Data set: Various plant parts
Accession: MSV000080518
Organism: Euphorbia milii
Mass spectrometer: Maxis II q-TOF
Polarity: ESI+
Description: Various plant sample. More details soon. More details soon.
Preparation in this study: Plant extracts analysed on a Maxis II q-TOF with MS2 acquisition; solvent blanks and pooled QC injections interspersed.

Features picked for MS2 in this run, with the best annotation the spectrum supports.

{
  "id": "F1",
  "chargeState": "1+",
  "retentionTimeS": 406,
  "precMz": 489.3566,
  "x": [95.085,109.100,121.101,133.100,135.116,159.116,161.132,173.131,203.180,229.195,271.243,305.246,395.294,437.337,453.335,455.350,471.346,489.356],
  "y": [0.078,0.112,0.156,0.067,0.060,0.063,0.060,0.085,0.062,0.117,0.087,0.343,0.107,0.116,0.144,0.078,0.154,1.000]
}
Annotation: The ion is C30H49O5+. Estimated probability 0.97.
Fragment ions: 489.356 = precursor | 471.346 = C30H47O4+ (loss of H2O) | 453.335 = C30H45O3+ (loss of 2 H2O) | 395.294 = C27H39O2+ (loss of C3H10O3) | 305.246 = C20H33O2+ | 271.243 = C20H31+ | 229.195 = C17H25+ | 203.180 = C15H23+ | 173.131 = C13H17+ | 159.116 = C12H15+ | 135.116 = C10H15+ | 109.100 = C8H13+ | 95.085 = C7H11+

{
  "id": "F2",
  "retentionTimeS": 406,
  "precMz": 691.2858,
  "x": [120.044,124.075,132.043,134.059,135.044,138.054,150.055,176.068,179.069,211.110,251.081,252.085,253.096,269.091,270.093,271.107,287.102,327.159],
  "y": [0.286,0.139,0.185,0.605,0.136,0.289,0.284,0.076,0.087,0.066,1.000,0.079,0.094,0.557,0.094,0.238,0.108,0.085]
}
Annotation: Unknown.

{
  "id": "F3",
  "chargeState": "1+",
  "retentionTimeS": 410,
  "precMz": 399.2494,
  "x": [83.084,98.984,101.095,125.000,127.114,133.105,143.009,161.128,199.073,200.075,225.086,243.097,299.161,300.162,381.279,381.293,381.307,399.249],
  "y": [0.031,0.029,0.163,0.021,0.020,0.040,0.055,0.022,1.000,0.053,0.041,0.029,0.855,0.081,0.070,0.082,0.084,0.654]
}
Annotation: Formula C18H39O7P, ion [M+H]+. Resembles Tri(butoxyethyl)phosphate (CCCCOCCOP(=O)(OCCOCCCC)OCCOCCCC) but not peak for peak; possibly an isomer. Class: Organic acids and derivatives / Organic phosphoric acids and derivatives.
Fragment ions: 399.249 = precursor | 299.161 = C12H28O6P+ | 243.097 = C8H20O6P+ | 225.086 = C8H18O5P+ | 199.073 = C6H16O5P+ | 143.009 = C2H8O5P+ | 125.000 = C2H6O4P+ | 101.095 = C6H13O+ | 98.984 = H4O4P+ | 83.084 = C6H11+

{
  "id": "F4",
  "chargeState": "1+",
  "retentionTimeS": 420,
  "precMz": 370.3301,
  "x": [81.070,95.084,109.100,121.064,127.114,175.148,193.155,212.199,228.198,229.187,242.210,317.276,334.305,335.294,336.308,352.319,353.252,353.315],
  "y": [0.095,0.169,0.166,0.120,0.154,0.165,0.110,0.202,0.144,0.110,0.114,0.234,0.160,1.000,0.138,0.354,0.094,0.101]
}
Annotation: Ion formula probably C22H44NO3+. Estimated probability 0.81.
Fragment ions: 352.319 = C22H42NO2+ (loss of H2O) | 335.294 = C22H39O2+ (loss of H2O + NH3) | 242.210 = C14H28NO2+ | 228.198 = C13H26NO2+ | 212.199 = C13H26NO+ | 175.148 = C13H19+ | 121.064 = C8H9O+ | 109.100 = C8H13+ | 95.084 = C7H11+ | 81.070 = C6H9+

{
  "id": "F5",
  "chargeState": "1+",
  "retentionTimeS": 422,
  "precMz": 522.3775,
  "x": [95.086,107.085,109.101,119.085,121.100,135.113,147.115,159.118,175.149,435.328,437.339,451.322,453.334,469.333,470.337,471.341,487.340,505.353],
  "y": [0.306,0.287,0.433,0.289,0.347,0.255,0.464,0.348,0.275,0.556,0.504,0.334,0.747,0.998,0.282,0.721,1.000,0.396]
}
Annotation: Ion C30H52NO6+, likely [M+NH4]+ of C30H48O6; structure open. Estimated probability 0.94.
Fragment ions: 505.353 = C30H49O6+ (loss of NH3) | 487.340 = C30H47O5+ (loss of H2O + NH3) | 469.333 = C30H45O4+ (loss of 2 H2O + NH3) | 451.322 = C30H43O3+ (loss of H9NO3) | 175.149 = C13H19+ | 159.118 = C12H15+ | 147.115 = C11H15+ | 119.085 = C9H11+ | 109.101 = C8H13+ | 107.085 = C8H11+ | 95.086 = C7H11+

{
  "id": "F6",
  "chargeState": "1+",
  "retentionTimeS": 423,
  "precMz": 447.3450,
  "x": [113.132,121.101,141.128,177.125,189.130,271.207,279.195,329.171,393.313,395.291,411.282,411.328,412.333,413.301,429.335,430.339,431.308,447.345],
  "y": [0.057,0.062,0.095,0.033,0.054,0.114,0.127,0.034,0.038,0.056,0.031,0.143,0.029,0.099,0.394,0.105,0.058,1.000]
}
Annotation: Precursor ion composition C28H47O4+; no structure assigned.
Fragment ions: 447.345 = precursor | 429.335 = C28H45O3+ (loss of H2O) | 413.301 = C27H41O3+ (loss of CH6O) | 411.328 = C28H43O2+ (loss of 2 H2O) | 395.291 = C27H39O2+ (loss of CH8O2) | 393.313 = C28H41O+ (loss of 3 H2O) | 279.195 = C17H27O3+ | 271.207 = C19H27O+ | 177.125 = C12H17O+ | 141.128 = C9H17O+ | 113.132 = C8H17+

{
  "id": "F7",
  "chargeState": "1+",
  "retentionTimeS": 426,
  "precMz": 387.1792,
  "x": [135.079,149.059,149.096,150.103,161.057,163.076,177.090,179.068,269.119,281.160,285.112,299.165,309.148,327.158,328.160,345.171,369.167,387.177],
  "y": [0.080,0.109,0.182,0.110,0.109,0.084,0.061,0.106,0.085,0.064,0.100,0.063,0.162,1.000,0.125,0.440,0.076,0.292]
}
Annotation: The ion is C22H27O6+. Estimated probability 0.96.
Fragment ions: 387.177 = precursor | 369.167 = C22H25O5+ (loss of H2O) | 345.171 = C20H25O5+ (loss of C2H2O) | 327.158 = C20H23O4+ (loss of C2H4O2) | 309.148 = C20H21O3+ (loss of C2H6O3) | 299.165 = C19H23O3+ (loss of C3H4O3) | 285.112 = C17H17O4+ | 269.119 = C17H17O3+ | 177.090 = C11H13O2+ | 163.076 = C10H11O2+ | 149.096 = C10H13O+ | 149.059 = C9H9O2+ | 135.079 = C9H11O+

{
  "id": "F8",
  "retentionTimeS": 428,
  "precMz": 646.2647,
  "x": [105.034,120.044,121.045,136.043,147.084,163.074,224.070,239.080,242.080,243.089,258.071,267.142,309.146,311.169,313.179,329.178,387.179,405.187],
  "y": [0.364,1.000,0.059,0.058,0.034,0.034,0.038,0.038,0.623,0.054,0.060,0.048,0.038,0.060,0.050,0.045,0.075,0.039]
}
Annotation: No confident match or formula.
